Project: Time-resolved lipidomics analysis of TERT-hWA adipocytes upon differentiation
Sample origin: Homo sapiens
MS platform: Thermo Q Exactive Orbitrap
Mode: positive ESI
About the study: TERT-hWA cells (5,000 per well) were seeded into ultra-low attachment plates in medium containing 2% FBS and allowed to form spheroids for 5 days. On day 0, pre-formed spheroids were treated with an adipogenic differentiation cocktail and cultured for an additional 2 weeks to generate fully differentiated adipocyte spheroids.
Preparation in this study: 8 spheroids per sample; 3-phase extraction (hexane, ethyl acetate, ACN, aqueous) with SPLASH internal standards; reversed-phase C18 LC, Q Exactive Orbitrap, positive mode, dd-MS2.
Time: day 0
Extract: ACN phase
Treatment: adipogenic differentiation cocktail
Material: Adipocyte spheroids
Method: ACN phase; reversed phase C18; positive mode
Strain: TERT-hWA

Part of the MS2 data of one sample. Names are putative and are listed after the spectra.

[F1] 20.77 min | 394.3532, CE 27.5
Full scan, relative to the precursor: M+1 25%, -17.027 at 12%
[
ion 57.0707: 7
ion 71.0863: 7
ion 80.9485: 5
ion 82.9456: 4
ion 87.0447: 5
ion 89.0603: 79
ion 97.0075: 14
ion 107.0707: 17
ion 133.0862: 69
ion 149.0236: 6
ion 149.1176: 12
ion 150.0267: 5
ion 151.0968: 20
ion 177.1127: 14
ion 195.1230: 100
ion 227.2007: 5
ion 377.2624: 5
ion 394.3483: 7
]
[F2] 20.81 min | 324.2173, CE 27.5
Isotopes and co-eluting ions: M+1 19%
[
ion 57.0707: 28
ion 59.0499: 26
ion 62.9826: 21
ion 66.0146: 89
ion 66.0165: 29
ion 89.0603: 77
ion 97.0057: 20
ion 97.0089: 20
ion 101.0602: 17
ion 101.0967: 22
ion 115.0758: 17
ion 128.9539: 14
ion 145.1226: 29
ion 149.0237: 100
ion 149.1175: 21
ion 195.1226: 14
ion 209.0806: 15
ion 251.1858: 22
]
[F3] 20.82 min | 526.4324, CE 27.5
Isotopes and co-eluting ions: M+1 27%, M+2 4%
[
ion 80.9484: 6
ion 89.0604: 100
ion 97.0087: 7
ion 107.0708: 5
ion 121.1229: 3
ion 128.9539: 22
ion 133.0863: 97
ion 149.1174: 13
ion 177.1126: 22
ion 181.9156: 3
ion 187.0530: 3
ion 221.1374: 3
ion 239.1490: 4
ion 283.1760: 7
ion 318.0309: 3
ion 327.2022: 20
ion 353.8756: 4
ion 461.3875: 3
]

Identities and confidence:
F1 (394.3532): Ion C21H48NO5+, likely [M+NH4]+ of C21H44O5; structure open. Likely class: Organooxygen compounds.
Annotated peaks: 57.0707 C4H9+; 71.0863 C5H11+; 87.0447 C4H7O2+; 107.0707 C4H11O3+; 149.1176 C7H17O3+; 151.0968 C6H15O4+; 195.1230 C8H19O5+
Possible structures for C21H44O5 [M+NH4]+ (probability): 0.13 2-[2-[2-(2-tridecoxyethoxy)ethoxy]ethoxy]ethanol, CCCCCCCCCCCCCOCCOCCOCCOCCO; 0.06 2-[2-[2-(2-tridecan-7-yloxyethoxy)ethoxy]ethoxy]ethanol, CCCCCCC(CCCCCC)OCCOCCOCCOCCO; 0.04 CCCCCCCCCCCC(C)OCCOCCOCCOCCO (in silico); 0.77 other
F2 (324.2173): The ion is C18H30NO4+. Confidence 0.96.
Annotated peaks: 57.0707 C4H9+; 59.0499 C3H7O+; 101.0602 C5H9O2+; 101.0967 C6H13O+; 115.0758 C6H11O2+; 145.1226 C8H17O2+; 149.0237 C8H5O3+; 149.1175 C7H17O3+; 209.0806 C11H13O4+
F3 (526.4324): Ion C27H60NO8+, likely [M+NH4]+ of C27H56O8; structure open. Likely class: Organooxygen compounds.
Annotated peaks: 107.0708 C4H11O3+; 149.1174 C7H17O3+; 239.1490 C10H23O6+; 283.1760 C12H27O7+; 327.2022 C14H31O8+
Possible structures for C27H56O8 [M+NH4]+ (probability): 0.27 CCCCCCCCCCCCCOCCOCCOCCOCCOCCOCCOCCO; 0.07 CC(C)CCCCCCCCCCOCCOCCOCCOCCOCCOCCOCCO; 0.04 CCCCCCCCCCCC(C)OCCOCCOCCOCCOCCOCCOCCO (in silico); 0.62 other
